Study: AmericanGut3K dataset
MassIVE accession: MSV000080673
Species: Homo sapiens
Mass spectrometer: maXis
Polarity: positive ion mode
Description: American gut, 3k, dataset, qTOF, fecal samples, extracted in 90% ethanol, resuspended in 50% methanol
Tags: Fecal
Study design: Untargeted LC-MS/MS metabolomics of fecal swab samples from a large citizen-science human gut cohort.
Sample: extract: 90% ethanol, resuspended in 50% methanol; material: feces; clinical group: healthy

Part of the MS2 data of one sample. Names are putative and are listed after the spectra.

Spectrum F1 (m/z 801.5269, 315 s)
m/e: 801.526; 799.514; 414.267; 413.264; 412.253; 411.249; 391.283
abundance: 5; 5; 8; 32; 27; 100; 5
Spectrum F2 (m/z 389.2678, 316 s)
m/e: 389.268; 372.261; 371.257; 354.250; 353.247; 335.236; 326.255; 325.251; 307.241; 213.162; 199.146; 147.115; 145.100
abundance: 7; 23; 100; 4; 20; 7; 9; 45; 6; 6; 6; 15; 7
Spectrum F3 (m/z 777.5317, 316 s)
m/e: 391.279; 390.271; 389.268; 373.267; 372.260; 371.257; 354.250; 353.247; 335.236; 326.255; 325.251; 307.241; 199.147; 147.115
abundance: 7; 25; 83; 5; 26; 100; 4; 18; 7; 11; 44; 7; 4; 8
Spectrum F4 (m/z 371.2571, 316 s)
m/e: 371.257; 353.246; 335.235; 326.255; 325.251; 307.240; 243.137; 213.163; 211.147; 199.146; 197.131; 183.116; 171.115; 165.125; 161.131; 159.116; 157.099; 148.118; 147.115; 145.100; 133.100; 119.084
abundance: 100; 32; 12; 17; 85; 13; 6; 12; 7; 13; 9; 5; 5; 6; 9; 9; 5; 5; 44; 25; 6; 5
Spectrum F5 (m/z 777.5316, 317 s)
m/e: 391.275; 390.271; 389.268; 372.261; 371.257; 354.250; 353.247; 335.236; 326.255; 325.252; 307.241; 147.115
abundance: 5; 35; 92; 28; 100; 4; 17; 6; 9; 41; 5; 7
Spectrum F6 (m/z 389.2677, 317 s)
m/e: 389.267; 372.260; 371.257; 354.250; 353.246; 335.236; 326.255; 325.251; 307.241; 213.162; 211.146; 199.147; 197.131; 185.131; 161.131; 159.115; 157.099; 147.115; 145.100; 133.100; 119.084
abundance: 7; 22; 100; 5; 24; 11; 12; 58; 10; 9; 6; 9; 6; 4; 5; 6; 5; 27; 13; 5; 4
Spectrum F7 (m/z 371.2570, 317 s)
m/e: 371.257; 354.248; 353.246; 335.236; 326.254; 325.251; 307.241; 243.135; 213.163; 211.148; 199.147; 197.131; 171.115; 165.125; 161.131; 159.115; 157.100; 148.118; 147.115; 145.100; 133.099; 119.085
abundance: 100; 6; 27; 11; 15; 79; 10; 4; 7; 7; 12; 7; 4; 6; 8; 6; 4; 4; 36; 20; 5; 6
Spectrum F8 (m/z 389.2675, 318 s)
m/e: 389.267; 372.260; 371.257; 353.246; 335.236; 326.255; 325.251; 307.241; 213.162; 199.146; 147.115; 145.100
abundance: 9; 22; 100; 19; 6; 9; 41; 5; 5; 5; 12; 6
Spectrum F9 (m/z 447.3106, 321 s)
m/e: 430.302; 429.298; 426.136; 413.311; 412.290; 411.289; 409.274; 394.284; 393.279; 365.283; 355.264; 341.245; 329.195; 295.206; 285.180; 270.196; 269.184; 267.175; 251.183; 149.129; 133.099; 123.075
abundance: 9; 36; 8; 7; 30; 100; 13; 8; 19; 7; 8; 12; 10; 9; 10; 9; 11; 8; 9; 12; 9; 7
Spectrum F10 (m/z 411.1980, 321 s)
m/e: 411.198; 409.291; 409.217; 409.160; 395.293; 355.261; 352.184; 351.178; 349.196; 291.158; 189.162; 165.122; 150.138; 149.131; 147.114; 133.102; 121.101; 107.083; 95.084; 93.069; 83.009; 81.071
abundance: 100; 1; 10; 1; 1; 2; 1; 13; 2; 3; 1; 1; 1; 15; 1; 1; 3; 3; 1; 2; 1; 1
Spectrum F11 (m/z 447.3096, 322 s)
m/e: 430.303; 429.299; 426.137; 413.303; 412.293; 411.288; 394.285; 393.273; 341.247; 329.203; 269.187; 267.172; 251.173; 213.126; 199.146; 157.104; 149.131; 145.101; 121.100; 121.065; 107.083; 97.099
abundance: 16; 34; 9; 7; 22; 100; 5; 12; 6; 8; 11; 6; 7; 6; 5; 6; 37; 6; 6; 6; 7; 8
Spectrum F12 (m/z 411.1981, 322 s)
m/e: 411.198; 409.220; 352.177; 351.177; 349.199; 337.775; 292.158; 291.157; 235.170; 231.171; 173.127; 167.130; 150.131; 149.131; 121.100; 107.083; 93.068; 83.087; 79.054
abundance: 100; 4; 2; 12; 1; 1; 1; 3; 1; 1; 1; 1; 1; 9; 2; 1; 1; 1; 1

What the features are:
F1 (801.5269): Not annotated.
F2 (389.2678): Composition C24H37O4+; not identified further. Likely class: Steroids and steroid derivatives. (p = 1.00).
Peaks:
145.100 = C11H13+
147.115 = C11H15+
199.146 = C15H19+
213.162 = C16H21+
307.241 = C23H31+ (CH6O4 lost)
325.251 = C23H33O+ (CH2O2 + H2O lost)
335.236 = C24H31O+ (3 H2O lost)
353.247 = C24H33O2+ (2 H2O lost)
371.257 = C24H35O3+ (H2O lost)
389.268 = C24H37O4+ precursor
F3 (777.5317): Composition C48H73O8+; not identified further. Likely class: Steroids and steroid derivatives. (p = 1.00).
Peaks:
147.115 = C11H15+
199.147 = C15H19+
307.241 = C23H31+
325.251 = C23H33O+
335.236 = C24H31O+
353.247 = C24H33O2+
371.257 = C24H35O3+
389.268 = C24H37O4+
391.279 = C24H39O4+
F4 (371.2571): Composition C24H35O3+; not identified further. Likely class: Steroids and steroid derivatives. Possibly formed in the source.
Peaks:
119.084 = C9H11+
133.100 = C10H13+
145.100 = C11H13+
147.115 = C11H15+
157.099 = C12H13+
159.116 = C12H15+
161.131 = C12H17+
165.125 = C11H17O+
171.115 = C13H15+
183.116 = C14H15+
197.131 = C15H17+
199.146 = C15H19+
211.147 = C16H19+
213.163 = C16H21+
243.137 = C16H19O2+
307.240 = C23H31+ (CH2O2 + H2O lost)
325.251 = C23H33O+ (CH2O2 lost)
335.235 = C24H31O+ (2 H2O lost)
353.246 = C24H33O2+ (H2O lost)
371.257 = C24H35O3+ precursor
F5 (777.5316): Composition C48H73O8+; not identified further.
Peaks:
147.115 = C11H15+
307.241 = C23H31+
325.252 = C23H33O+
335.236 = C24H31O+
353.247 = C24H33O2+
371.257 = C24H35O3+
389.268 = C24H37O4+
F6 (389.2677): Composition C24H37O4+; not identified further. (p = 1.00).
Peaks:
119.084 = C9H11+
133.100 = C10H13+
145.100 = C11H13+
147.115 = C11H15+
157.099 = C12H13+
159.115 = C12H15+
161.131 = C12H17+
185.131 = C14H17+
197.131 = C15H17+
199.147 = C15H19+
211.146 = C16H19+
213.162 = C16H21+
307.241 = C23H31+ (CH6O4 lost)
325.251 = C23H33O+ (CH2O2 + H2O lost)
335.236 = C24H31O+ (3 H2O lost)
353.246 = C24H33O2+ (2 H2O lost)
371.257 = C24H35O3+ (H2O lost)
389.267 = C24H37O4+ precursor
F7 (371.2570): Composition C24H35O3+; not identified further. Possibly formed in the source. (p = 1.00).
Peaks:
119.085 = C9H11+
133.099 = C10H13+
145.100 = C11H13+
147.115 = C11H15+
157.100 = C12H13+
159.115 = C12H15+
161.131 = C12H17+
165.125 = C11H17O+
171.115 = C13H15+
197.131 = C15H17+
199.147 = C15H19+
211.148 = C16H19+
213.163 = C16H21+
243.135 = C16H19O2+
307.241 = C23H31+ (CH2O2 + H2O lost)
325.251 = C23H33O+ (CH2O2 lost)
335.236 = C24H31O+ (2 H2O lost)
353.246 = C24H33O2+ (H2O lost)
371.257 = C24H35O3+ precursor
F8 (389.2675): Composition C24H37O4+; not identified further. (p = 1.00).
Peaks:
145.100 = C11H13+
147.115 = C11H15+
199.146 = C15H19+
213.162 = C16H21+
307.241 = C23H31+ (CH6O4 lost)
325.251 = C23H33O+ (CH2O2 + H2O lost)
335.236 = C24H31O+ (3 H2O lost)
353.246 = C24H33O2+ (2 H2O lost)
371.257 = C24H35O3+ (H2O lost)
389.267 = C24H37O4+ precursor
F9 (447.3106): Composition C27H43O5+; not identified further. (p = 0.98).
Peaks:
133.099 = C10H13+
251.183 = C12H27O5+
285.180 = C19H25O2+
341.245 = C23H33O2+
365.283 = C26H37O+ (CH6O4 lost)
393.279 = C27H37O2+ (3 H2O lost)
411.289 = C27H39O3+ (2 H2O lost)
429.298 = C27H41O4+ (H2O lost)
Structure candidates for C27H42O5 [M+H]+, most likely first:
CC(CCC(=O)O)C1CCC2(C)C3C(=O)CC4C(C)(C)C(O)CCC4(C)C3C(=O)CC12C (0.32)
none of these (0.68)
F10 (411.1980): C19H32NaO8+; most likely C19H32O8 as [M+Na]+. No structure assigned. (p = 0.96).
Peaks:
83.009 = C2H4NaO2+
93.069 = C7H9+
121.101 = C9H13+
149.131 = C11H17+
189.162 = C14H21+
291.158 = C17H23O4+
349.196 = C18H30NaO5+ (CH2O3 lost)
411.198 = C19H32NaO8+ precursor
F11 (447.3096): Composition C27H43O5+; not identified further.
Peaks:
97.099 = C7H13+
107.083 = C8H11+
121.065 = C8H9O+
121.100 = C9H13+
145.101 = C11H13+
149.131 = C11H17+
199.146 = C15H19+
213.126 = C15H17O+
269.187 = C19H25O+
341.247 = C23H33O2+
393.273 = C27H37O2+ (3 H2O lost)
411.288 = C27H39O3+ (2 H2O lost)
429.299 = C27H41O4+ (H2O lost)
F12 (411.1981): C19H32NaO8+; most likely C19H32O8 as [M+Na]+. No structure assigned. Likely class: Carboxylic acids and derivatives. (p = 0.98).
Peaks:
79.054 = C6H7+
121.100 = C9H13+
149.131 = C11H17+
349.199 = C18H30NaO5+ (CH2O3 lost)
411.198 = C19H32NaO8+ precursor
